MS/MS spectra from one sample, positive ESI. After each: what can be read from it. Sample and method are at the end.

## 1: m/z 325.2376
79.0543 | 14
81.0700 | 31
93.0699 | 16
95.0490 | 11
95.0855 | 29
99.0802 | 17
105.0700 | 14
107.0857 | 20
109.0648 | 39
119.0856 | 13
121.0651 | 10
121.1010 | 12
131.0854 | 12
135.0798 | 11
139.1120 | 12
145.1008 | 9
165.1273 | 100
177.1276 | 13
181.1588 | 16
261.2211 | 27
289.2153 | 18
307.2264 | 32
Ion C19H33O4+, likely [M+H]+ of C19H32O4; structure open. (p = 0.92). Observed at 201 s.
Peaks:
  m/z 79.0543 C6H7+
  m/z 81.0700 C6H9+
  m/z 93.0699 C7H9+
  m/z 95.0490 C6H7O+
  m/z 95.0855 C7H11+
  m/z 99.0802 C6H11O+
  m/z 105.0700 C8H9+
  m/z 107.0857 C8H11+
  m/z 109.0648 C7H9O+
  m/z 119.0856 C9H11+
  m/z 121.0651 C8H9O+
  m/z 121.1010 C9H13+
  m/z 131.0854 C10H11+
  m/z 135.0798 C9H11O+
  m/z 139.1120 C9H15O+
  m/z 145.1008 C11H13+
  m/z 165.1273 C11H17O+
  m/z 177.1276 C12H17O+
  m/z 181.1588 C12H21O+
  m/z 261.2211 C18H29O+ (CH2O2 + H2O lost)
  m/z 289.2153 C19H29O2+ (2 H2O lost)
  m/z 307.2264 C19H31O3+ (H2O lost)

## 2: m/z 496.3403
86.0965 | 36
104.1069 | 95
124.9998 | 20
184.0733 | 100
Lipid: LPC 16:0 (C24H50NO7P, [M+H]+). Branching and the place of the chain on the backbone are not determined. Observed at 202 s.
Peaks:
  m/z 86.0965 C5H12N+
  m/z 104.1069 C5H14NO+
  m/z 124.9998 C2H6O4P+
  m/z 184.0733 C5H15NO4P+

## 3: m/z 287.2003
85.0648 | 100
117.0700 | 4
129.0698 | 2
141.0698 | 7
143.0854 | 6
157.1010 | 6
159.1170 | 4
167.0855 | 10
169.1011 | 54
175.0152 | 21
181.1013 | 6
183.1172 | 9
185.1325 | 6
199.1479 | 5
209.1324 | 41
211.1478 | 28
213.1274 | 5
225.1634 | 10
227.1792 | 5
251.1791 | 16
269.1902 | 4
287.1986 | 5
Ion formula C19H27O2+; adduct and structure open. (p = 0.99). Observed at 205 s.
Peaks:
  m/z 85.0648 C5H9O+
  m/z 141.0698 C11H9+
  m/z 143.0854 C11H11+
  m/z 157.1010 C12H13+
  m/z 169.1011 C13H13+
  m/z 183.1172 C14H15+
  m/z 185.1325 C14H17+
  m/z 199.1479 C15H19+ (C4H8O2 lost)
  m/z 209.1324 C16H17+ (C3H10O2 lost)
  m/z 211.1478 C16H19+ (C3H8O2 lost)
  m/z 213.1274 C15H17O+ (C4H10O lost)
  m/z 225.1634 C17H21+ (C2H6O2 lost)
  m/z 227.1792 C17H23+ (C2H4O2 lost)
  m/z 251.1791 C19H23+ (2 H2O lost)
  m/z 287.1986 precursor

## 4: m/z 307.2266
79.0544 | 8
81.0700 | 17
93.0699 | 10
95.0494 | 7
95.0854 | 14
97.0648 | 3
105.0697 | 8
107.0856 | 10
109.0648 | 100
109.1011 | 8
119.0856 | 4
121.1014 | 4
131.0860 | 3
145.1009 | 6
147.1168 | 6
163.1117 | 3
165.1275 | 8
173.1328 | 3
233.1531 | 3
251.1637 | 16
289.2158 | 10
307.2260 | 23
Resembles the [M+H-H2O]+ spectrum of FA 17:2;O (m/z 265.2162); the precursor differs by +C2H2O. Ion formula C19H31O3+. The formula is firmer than the structure. Observed at 205 s.
Peaks:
  m/z 79.0544 C6H7+
  m/z 81.0700 C6H9+
  m/z 93.0699 C7H9+
  m/z 95.0854 C7H11+
  m/z 97.0648 C6H9O+
  m/z 105.0697 C8H9+
  m/z 107.0856 C8H11+
  m/z 109.0648 C7H9O+
  m/z 109.1011 C8H13+
  m/z 119.0856 C9H11+
  m/z 121.1014 C9H13+
  m/z 131.0860 C10H11+
  m/z 145.1009 C11H13+
  m/z 147.1168 C11H15+
  m/z 163.1117 C11H15O+
  m/z 165.1275 C11H17O+
  m/z 173.1328 C13H17+
  m/z 233.1531 C15H21O2+ (C4H10O lost)
  m/z 307.2260 precursor

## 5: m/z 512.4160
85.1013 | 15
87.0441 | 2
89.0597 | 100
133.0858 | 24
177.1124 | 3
Ion C26H58NO8+, likely [M+NH4]+ of C26H54O8; structure open. Class: Organooxygen compounds. (p = 0.95). Observed at 209 s.
Possible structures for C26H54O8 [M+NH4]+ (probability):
  Dodecylheptaglycol, CCCCCCCCCCCCOCCOCCOCCOCCOCCOCCOCCO 30%
  other 70%
Peaks:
  m/z 85.1013 C6H13+
  m/z 89.0597 C4H9O2+
  m/z 133.0858 C6H13O3+

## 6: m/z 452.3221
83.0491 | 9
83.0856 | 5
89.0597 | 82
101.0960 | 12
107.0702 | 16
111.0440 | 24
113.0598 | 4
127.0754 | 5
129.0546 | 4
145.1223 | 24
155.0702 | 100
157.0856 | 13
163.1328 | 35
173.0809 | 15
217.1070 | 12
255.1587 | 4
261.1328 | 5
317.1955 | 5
[M+NH4]+ of C22H42O8: Bis[2-(2-butoxyethoxy)ethyl] hexandioate, CCCCOCCOCCOC(=O)CCCCC(=O)OCCOCCOCCCC, or an isomer much like it. (p = 0.95). Observed at 212 s.
Possible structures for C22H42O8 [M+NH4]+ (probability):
  Bis[2-(2-butoxyethoxy)ethyl] hexandioate, CCCCOCCOCCOC(=O)CCCCC(=O)OCCOCCOCCCC 35%
  bis[2-(2-butoxyethoxy)ethyl] 2-propylpropanedioate, CCCCOCCOCCOC(=O)C(CCC)C(=O)OCCOCCOCCCC 3%
  other 62%
Peaks:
  m/z 83.0491 C5H7O+
  m/z 83.0856 C6H11+
  m/z 89.0597 C4H9O2+
  m/z 101.0960 C6H13O+
  m/z 107.0702 C4H11O3+
  m/z 111.0440 C6H7O2+
  m/z 127.0754 C7H11O2+
  m/z 145.1223 C8H17O2+
  m/z 155.0702 C8H11O3+
  m/z 157.0856 C8H13O3+
  m/z 163.1328 C8H19O3+
  m/z 173.0809 C8H13O4+
  m/z 217.1070 C10H17O5+

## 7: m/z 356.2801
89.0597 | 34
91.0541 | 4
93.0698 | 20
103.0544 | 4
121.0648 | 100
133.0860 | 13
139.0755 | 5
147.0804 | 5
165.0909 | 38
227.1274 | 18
Ion formula C20H38NO4+; adduct and structure open. Class: Benzene and substituted derivatives. (p = 1.00). Observed at 215 s.
Peaks:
  m/z 91.0541 C7H7+
  m/z 93.0698 C7H9+
  m/z 121.0648 C8H9O+
  m/z 139.0755 C8H11O2+
  m/z 147.0804 C10H11O+
  m/z 165.0909 C10H13O2+
  m/z 227.1274 C12H19O4+

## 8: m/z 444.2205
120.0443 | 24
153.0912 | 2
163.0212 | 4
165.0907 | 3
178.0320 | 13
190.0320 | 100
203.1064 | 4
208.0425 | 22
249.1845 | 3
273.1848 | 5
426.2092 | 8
Ion C25H34NO4S+, likely [M+H]+ of C25H33NO4S; structure open. (p = 0.96). Observed at 217 s.
Peaks:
  m/z 120.0443 C7H6NO+
  m/z 163.0212 C9H7OS+
  m/z 178.0320 C9H8NOS+
  m/z 190.0320 C10H8NOS+
  m/z 208.0425 C10H10NO2S+
  m/z 273.1848 C18H25O2+
  m/z 426.2092 C25H32NO3S+ (H2O lost)

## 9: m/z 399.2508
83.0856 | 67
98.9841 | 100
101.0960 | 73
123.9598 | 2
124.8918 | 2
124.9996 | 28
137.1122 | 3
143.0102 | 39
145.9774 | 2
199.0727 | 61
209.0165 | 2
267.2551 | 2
[M+H]+ of C18H39O7P: Tri(butoxyethyl)phosphate, CCCCOCCOP(=O)(OCCOCCCC)OCCOCCCC, or an isomer much like it. Class: Organic phosphoric acids and derivatives. (p = 0.91). Observed at 217 s.
Possible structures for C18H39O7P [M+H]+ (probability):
  Tri(butoxyethyl)phosphate, CCCCOCCOP(=O)(OCCOCCCC)OCCOCCCC 45%
  other 55%
Peaks:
  m/z 83.0856 C6H11+
  m/z 98.9841 H4O4P+
  m/z 101.0960 C6H13O+
  m/z 124.9996 C2H6O4P+
  m/z 143.0102 C2H8O5P+
  m/z 199.0727 C6H16O5P+

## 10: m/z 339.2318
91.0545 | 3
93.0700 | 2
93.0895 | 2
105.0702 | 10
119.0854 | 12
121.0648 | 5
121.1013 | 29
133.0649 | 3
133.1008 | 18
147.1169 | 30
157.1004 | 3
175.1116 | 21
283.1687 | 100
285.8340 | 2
Ion formula C23H31O2+; adduct and structure open. (p = 0.92). Observed at 222 s.
Peaks:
  m/z 105.0702 C8H9+
  m/z 119.0854 C9H11+
  m/z 121.0648 C8H9O+
  m/z 121.1013 C9H13+
  m/z 133.1008 C10H13+
  m/z 147.1169 C11H15+
  m/z 175.1116 C12H15O+
  m/z 283.1687 C19H23O2+ (C4H8 lost)

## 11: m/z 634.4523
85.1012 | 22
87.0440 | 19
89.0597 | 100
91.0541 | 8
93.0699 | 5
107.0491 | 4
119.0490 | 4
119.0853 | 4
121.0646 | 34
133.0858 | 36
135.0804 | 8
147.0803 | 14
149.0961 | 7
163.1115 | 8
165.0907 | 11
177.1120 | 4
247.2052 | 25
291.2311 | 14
[M+NH4]+ of C33H60O10. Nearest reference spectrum Nonoxynol-9, CCCCCCCCCc1ccc(OCCOCCOCCOCCOCCOCCOCCOCCOCCO)cc1; the fit is partial, so an isomer is as likely. (Phenol ethers). Observed at 228 s.
Peaks:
  m/z 85.1012 C6H13+
  m/z 87.0440 C4H7O2+
  m/z 89.0597 C4H9O2+
  m/z 91.0541 C7H7+
  m/z 93.0699 C7H9+
  m/z 119.0490 C8H7O+
  m/z 119.0853 C9H11+
  m/z 121.0646 C8H9O+
  m/z 133.0858 C6H13O3+
  m/z 135.0804 C9H11O+
  m/z 147.0803 C10H11O+
  m/z 149.0961 C10H13O+
  m/z 163.1115 C11H15O+
  m/z 165.0907 C10H13O2+
  m/z 177.1120 C8H17O4+
  m/z 247.2052 C17H27O+
  m/z 291.2311 C19H31O2+

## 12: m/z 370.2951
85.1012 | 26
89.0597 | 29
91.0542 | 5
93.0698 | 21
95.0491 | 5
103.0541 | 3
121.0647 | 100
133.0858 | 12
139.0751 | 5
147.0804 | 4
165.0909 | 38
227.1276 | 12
Ion C21H40NO4+, likely [M+NH4]+ of C21H36O4; structure open. Class: Phenol ethers. (p = 0.98). Observed at 232 s.
Possible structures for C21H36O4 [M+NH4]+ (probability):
  CCCCCCC(C)(C)c1ccc(OCCOCCOCCO)cc1 29%
  other 71%
Peaks:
  m/z 85.1012 C6H13+
  m/z 91.0542 C7H7+
  m/z 93.0698 C7H9+
  m/z 95.0491 C6H7O+
  m/z 121.0647 C8H9O+
  m/z 139.0751 C8H11O2+
  m/z 165.0909 C10H13O2+
  m/z 227.1276 C12H19O4+

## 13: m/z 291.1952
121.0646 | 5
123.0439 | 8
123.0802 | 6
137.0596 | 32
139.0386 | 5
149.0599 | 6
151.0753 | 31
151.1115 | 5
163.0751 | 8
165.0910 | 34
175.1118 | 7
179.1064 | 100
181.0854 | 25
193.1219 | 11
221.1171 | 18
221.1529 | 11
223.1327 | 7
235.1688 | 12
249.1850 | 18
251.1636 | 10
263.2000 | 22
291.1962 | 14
Ion formula C18H27O3+; adduct and structure open. (p = 0.99). Observed at 234 s.
Peaks:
  m/z 121.0646 C8H9O+
  m/z 123.0439 C7H7O2+
  m/z 123.0802 C8H11O+
  m/z 137.0596 C8H9O2+
  m/z 139.0386 C7H7O3+
  m/z 149.0599 C9H9O2+
  m/z 151.0753 C9H11O2+
  m/z 151.1115 C10H15O+
  m/z 163.0751 C10H11O2+
  m/z 165.0910 C10H13O2+
  m/z 175.1118 C12H15O+
  m/z 179.1064 C11H15O2+
  m/z 181.0854 C10H13O3+
  m/z 193.1219 C12H17O2+ (C6H10O lost)
  m/z 221.1171 C13H17O3+ (C5H10 lost)
  m/z 221.1529 C14H21O2+ (C4H6O lost)
  m/z 223.1327 C13H19O3+ (C5H8 lost)
  m/z 235.1688 C15H23O2+ (C3H4O lost)
  m/z 249.1850 C16H25O2+ (C2H2O lost)
  m/z 251.1636 C15H23O3+ (C3H4 lost)
  m/z 263.2000 C17H27O2+ (CO lost)
  m/z 291.1962 precursor

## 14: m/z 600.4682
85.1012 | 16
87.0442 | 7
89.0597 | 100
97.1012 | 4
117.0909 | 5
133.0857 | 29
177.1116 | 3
[M+NH4]+ of C30H62O10. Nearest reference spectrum Polidocanol, CCCCCCCCCCCCOCCOCCOCCOCCOCCOCCOCCOCCOCCO; the fit is partial, so an isomer is as likely. Branching and double-bond position are not determined by this spectrum. (Organic oxygen compounds > Organooxygen compounds). Observed at 235 s.
Peaks:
  m/z 85.1012 C6H13+
  m/z 87.0442 C4H7O2+
  m/z 89.0597 C4H9O2+
  m/z 97.1012 C7H13+
  m/z 117.0909 C6H13O2+
  m/z 133.0857 C6H13O3+
  m/z 177.1116 C8H17O4+

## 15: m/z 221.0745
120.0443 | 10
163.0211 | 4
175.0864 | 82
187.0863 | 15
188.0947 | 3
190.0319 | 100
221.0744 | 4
Ion formula C11H13N2OS+; adduct and structure open. (p = 0.99). Observed at 236 s.
Peaks:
  m/z 120.0443 C7H6NO+
  m/z 175.0864 C10H11N2O+ (CH2S lost)
  m/z 187.0863 C11H11N2O+ (H2S lost)
  m/z 190.0319 C10H8NOS+ (CH5N lost)
  m/z 221.0744 precursor

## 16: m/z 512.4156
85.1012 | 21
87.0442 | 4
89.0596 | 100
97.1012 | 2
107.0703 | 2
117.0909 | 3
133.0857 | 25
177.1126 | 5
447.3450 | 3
Ion C26H58NO8+, likely [M+NH4]+ of C26H54O8; structure open. Class: Organooxygen compounds. (p = 0.97). Observed at 238 s.
Possible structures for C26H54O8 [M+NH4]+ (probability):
  Dodecylheptaglycol, CCCCCCCCCCCCOCCOCCOCCOCCOCCOCCOCCO 30%
  other 70%
Peaks:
  m/z 85.1012 C6H13+
  m/z 89.0596 C4H9O2+
  m/z 133.0857 C6H13O3+
  m/z 177.1126 C8H17O4+

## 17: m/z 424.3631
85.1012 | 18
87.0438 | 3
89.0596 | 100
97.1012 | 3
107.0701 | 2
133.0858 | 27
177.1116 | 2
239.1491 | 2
[M+NH4]+ of C22H46O6: Laureth-5, CCCCCCCCCCCCOCCOCCOCCOCCOCCO, or an isomer much like it. Class: Organooxygen compounds. (p = 0.92). Observed at 240 s.
Possible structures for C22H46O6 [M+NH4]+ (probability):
  Laureth-5, CCCCCCCCCCCCOCCOCCOCCOCCOCCO 40%
  other 60%
Peaks:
  m/z 85.1012 C6H13+

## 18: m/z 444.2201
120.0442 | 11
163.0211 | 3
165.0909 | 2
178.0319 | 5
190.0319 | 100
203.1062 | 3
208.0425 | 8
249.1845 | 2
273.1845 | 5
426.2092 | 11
Ion C25H34NO4S+, likely [M+H]+ of C25H33NO4S; structure open. (p = 0.96). Observed at 242 s.
Peaks:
  m/z 120.0442 C7H6NO+
  m/z 178.0319 C9H8NOS+
  m/z 190.0319 C10H8NOS+
  m/z 208.0425 C10H10NO2S+
  m/z 273.1845 C18H25O2+
  m/z 426.2092 C25H32NO3S+ (H2O lost)

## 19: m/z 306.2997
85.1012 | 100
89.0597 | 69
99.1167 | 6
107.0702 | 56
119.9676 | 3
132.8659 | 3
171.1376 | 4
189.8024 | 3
Ion C17H40NO3+, likely [M+NH4]+ of C17H36O3; structure open. Class: Organooxygen compounds. (p = 0.93). Observed at 243 s.
Possible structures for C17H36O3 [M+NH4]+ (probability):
  2-(2-tridecoxyethoxy)ethanol, CCCCCCCCCCCCCOCCOCCO 16%
  2-[2-(11-methyldodecoxy)ethoxy]ethanol, CC(C)CCCCCCCCCCOCCOCCO 8%
  CCC(C)CCCCCCCCCOCCOCCO (in silico) 3%
  other 73%
Peaks:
  m/z 85.1012 C6H13+
  m/z 99.1167 C7H15+
  m/z 107.0702 C4H11O3+

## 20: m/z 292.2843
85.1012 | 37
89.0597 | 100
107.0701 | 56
Ion formula C16H38NO3+; adduct and structure open. Class: Organooxygen compounds. (p = 0.99). Observed at 244 s.
Possible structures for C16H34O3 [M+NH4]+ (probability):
  2-(2-dodecoxyethoxy)ethanol, CCCCCCCCCCCCOCCOCCO 33%
  2-[2-(10-methylundecoxy)ethoxy]ethanol, CC(C)CCCCCCCCCOCCOCCO 4%
  2-[2-(9-methylundecoxy)ethoxy]ethanol, CCC(C)CCCCCCCCOCCOCCO 3%
  other 60%
Peaks:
  m/z 85.1012 C6H13+
  m/z 107.0701 C4H11O3+

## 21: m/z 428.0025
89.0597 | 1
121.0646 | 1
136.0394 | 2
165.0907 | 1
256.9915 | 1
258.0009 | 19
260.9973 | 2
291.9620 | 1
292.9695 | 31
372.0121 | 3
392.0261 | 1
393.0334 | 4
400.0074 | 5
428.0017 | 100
Ion C20H12Cl2N3O2S+, likely [M+H]+ of C20H11Cl2N3O2S; structure open. Class: Quinolines and derivatives. (p = 0.97). Observed at 246 s.
Peaks:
  m/z 136.0394 C7H6NO2+
  m/z 256.9915 C15H7Cl2+
  m/z 260.9973 C13H7Cl2N2+
  m/z 292.9695 C13H7Cl2N2S+
  m/z 372.0121 C18H12Cl2N3S+ (C2O2 lost)
  m/z 393.0334 C20H12ClN3O2S+•
  m/z 400.0074 C19H12Cl2N3OS+ (CO lost)
  m/z 428.0017 precursor

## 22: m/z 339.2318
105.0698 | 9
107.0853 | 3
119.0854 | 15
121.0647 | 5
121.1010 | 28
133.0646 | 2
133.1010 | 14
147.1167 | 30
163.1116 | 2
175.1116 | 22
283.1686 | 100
Ion formula C23H31O2+; adduct and structure open. (p = 0.92). Observed at 249 s.
Peaks:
  m/z 105.0698 C8H9+
  m/z 119.0854 C9H11+
  m/z 121.0647 C8H9O+
  m/z 121.1010 C9H13+
  m/z 133.1010 C10H13+
  m/z 147.1167 C11H15+
  m/z 175.1116 C12H15O+
  m/z 283.1686 C19H23O2+ (C4H8 lost)

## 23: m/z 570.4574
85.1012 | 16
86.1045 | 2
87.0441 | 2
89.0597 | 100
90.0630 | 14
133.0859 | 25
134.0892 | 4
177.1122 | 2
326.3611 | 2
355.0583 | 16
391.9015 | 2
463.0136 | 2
Ion C29H64NO9+, likely [M+NH4]+ of C29H60O9; structure open. Class: Organooxygen compounds. (p = 0.91). Observed at 252 s.
Possible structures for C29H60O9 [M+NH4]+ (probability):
  CCCCCCCCCCCC(C)OCCOCCOCCOCCOCCOCCOCCOCCO 26%
  CCCCCCCCCCCCCOCCOCCOCCOCCOCCOCCOCCOCCO 14%
  CCCCCCCCCCC(CC)OCCOCCOCCOCCOCCOCCOCCOCCO (in silico) 4%
  CCCCCCC(CCCCCC)OCCOCCOCCOCCOCCOCCOCCOCCO (in silico) 3%
  other 53%
Peaks:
  m/z 85.1012 C6H13+
  m/z 89.0597 C4H9O2+
  m/z 133.0859 C6H13O3+

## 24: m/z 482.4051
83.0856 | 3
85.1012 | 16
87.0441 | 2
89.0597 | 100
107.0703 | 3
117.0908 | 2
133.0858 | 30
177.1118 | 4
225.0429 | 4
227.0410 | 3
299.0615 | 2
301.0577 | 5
Ion C25H56NO7+, likely [M+NH4]+ of C25H52O7; structure open. (p = 0.94). Observed at 254 s.
Possible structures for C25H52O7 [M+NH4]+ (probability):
  CCCCCCCCCCCCCOCCOCCOCCOCCOCCOCCO 30%
  CC(C)CCCCCCCCCCOCCOCCOCCOCCOCCOCCO 9%
  other 61%
Peaks:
  m/z 85.1012 C6H13+

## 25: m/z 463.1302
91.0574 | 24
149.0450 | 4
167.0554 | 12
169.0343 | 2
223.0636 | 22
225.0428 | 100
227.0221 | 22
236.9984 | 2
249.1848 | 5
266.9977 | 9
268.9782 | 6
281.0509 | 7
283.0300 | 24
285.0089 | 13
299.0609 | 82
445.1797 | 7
Ion formula C23H22F3N2O3S+; adduct and structure open. (p = 0.92). Observed at 255 s.
Peaks:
  m/z 91.0574 C4H11S+
  m/z 281.0509 C16H7F2N2O+

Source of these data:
Source: Pseudomonas
Instrument: Q Exactive
Study design: Bioactivity-guided fractionation of a crude Pseudomonas extract. The extract was separated by solid-phase extraction steps and numbered fractions, which were analysed by LC-MS/MS.
Method: collision energy 40
Fraction: 21
Dataset: Fractions Pseudomonas
